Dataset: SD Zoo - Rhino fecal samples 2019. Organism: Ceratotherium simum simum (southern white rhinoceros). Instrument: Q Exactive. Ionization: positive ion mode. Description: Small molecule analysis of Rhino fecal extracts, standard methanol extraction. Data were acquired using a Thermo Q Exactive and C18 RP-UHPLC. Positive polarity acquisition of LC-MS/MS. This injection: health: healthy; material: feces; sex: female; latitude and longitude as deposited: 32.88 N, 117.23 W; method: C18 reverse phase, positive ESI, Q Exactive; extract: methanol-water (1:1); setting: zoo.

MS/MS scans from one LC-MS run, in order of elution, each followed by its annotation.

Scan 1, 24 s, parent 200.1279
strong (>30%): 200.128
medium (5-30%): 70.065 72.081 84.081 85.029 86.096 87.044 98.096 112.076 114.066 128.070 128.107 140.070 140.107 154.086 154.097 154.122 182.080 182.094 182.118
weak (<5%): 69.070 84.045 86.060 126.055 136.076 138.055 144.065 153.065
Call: Fragment formulas: 154.122 C9H16NO+, 98.096 C6H12N+, 87.044 C4H7O2+, 84.081 C5H10N+. The ion is C10H18NO3+.

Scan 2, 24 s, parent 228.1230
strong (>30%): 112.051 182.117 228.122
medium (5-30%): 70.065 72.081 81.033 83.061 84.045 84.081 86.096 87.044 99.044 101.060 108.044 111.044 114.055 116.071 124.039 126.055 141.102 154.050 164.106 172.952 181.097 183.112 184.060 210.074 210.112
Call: Main product ions: 182.117 C10H16NO2+, 87.044 C4H7O2+, 86.096 C5H12N+, 84.045 C4H6NO+. The ion is C11H18NO4+.
Candidates for C11H17NO4 [M+H]+, with the chance of each: CCC(C)C(NC(=O)C=CC(C)=O)C(=O)O (in silico) (0.12); none of these (0.88)

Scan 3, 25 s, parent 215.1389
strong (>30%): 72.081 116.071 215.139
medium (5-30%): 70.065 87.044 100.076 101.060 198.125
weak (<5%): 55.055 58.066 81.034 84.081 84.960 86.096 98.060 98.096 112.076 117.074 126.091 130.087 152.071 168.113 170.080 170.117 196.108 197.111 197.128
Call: Main product ions: 116.071 C5H10NO2+, 72.081 C4H10N+. [M+H]+ of C10H18N2O3. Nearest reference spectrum Valylproline, C(C)(C)C(N)C(=O)N1CCCC1C(=O)O; the fit is partial, so an isomer is as likely. (Carboxylic acids and derivatives)

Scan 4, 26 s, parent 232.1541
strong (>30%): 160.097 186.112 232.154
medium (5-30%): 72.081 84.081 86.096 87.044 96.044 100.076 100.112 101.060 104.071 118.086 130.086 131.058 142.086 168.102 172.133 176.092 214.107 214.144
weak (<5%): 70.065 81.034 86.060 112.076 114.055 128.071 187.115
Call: Fragments: 214.144 C11H20NO3+, 186.112 C9H16NO3+, 168.102 C9H14NO2+, 160.097 C7H14NO3+. The ion is C11H22NO4+.

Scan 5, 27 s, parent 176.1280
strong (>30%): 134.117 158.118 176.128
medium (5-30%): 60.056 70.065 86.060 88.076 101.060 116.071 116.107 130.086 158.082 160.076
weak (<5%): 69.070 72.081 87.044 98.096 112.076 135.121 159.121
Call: Assigned ions: 158.118 C8H16NO2+, 134.117 C6H16NO2+, 116.107 C6H14NO+. Likely formula C8H17NO3 ([M+H]+, ion C8H18NO3+).
Candidates for C8H17NO3 [M+H]+, with the chance of each: N,N-bis(3-hydroxypropyl)acetamide, CC(=O)N(CCCO)CCCO (0.32); none of these (0.68)

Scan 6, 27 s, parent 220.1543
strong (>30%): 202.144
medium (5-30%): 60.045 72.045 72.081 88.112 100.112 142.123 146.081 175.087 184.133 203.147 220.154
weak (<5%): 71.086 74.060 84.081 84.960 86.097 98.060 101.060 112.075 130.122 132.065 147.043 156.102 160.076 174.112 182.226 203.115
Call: Peaks explained: 202.144 C10H20NO3+, 146.081 C6H12NO3+. Likely formula C10H21NO4 ([M+H]+, ion C10H22NO4+).

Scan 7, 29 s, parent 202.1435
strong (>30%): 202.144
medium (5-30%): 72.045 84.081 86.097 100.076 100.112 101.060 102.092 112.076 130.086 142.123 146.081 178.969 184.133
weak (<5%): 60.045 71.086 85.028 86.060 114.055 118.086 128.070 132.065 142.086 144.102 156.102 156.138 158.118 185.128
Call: Assigned ions: 146.081 C6H12NO3+, 130.086 C6H12NO2+, 112.076 C6H10NO+, 101.060 C5H9O2+, 84.081 C5H10N+, 72.045 C3H6NO+. The ion is C10H20NO3+.

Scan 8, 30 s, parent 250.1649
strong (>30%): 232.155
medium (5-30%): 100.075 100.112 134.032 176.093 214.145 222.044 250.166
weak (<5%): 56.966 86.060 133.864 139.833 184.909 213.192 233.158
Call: The ion is C11H24NO5+. Another ion of the same compound would help confirm this.

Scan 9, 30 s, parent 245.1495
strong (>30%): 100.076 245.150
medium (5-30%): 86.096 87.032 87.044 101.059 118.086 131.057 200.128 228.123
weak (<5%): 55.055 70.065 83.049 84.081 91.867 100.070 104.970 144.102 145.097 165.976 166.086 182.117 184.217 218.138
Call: Fragment formulas: 200.128 C10H18NO3+, 118.086 C5H12NO2+, 101.059 C5H9O2+, 100.076 C5H10NO+. The ion is C11H21N2O4+. Class: Carboxylic acids and derivatives.

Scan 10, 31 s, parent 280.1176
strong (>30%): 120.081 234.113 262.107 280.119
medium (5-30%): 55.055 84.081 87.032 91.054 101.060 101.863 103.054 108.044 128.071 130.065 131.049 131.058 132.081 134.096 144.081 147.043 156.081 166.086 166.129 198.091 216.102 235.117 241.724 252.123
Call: Main product ions: 262.107 C14H16NO4+, 234.113 C13H16NO3+, 216.102 C13H14NO2+, 120.081 C8H10N+. The ion is C14H18NO5+. Class: Carboxylic acids and derivatives.
Candidates for C14H19NO6 [M+H-H2O]+, with the chance of each: O=C(O)C(Cc1ccccc1)NCC(=O)C(O)C(O)CO (0.27); O=C(O)C(Cc1ccccc1)NCC1(O)OCC(O)C1O (0.11); none of these (0.62)

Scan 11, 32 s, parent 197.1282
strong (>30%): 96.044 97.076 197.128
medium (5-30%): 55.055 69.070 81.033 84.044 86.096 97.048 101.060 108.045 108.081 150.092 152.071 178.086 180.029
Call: Assigned ions: 152.071 C8H10NO2+, 101.060 C5H9O2+, 97.076 C5H9N2+, 96.044 C5H6NO+, 84.044 C4H6NO+, 55.055 C4H7+. The ion is C10H17N2O2+. Possibly formed in the source.

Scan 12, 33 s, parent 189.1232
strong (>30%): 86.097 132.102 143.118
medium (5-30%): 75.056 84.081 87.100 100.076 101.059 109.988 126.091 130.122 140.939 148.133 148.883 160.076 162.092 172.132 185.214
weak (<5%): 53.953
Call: Assigned ions: 143.118 C7H15N2O+, 132.102 C6H14NO2+, 86.097 C5H12N+. Likely formula C8H16N2O3 ([M+H]+, ion C8H17N2O3+). Class: Carboxylic acids and derivatives.
Candidates for C8H16N2O3 [M+H]+, with the chance of each: Gly-Ile, CCC(C)C(NC(=O)CN)C(=O)O (0.17); Gly-Leu, CC(C)CC(NC(=O)CN)C(=O)O (0.09); none of these (0.74)
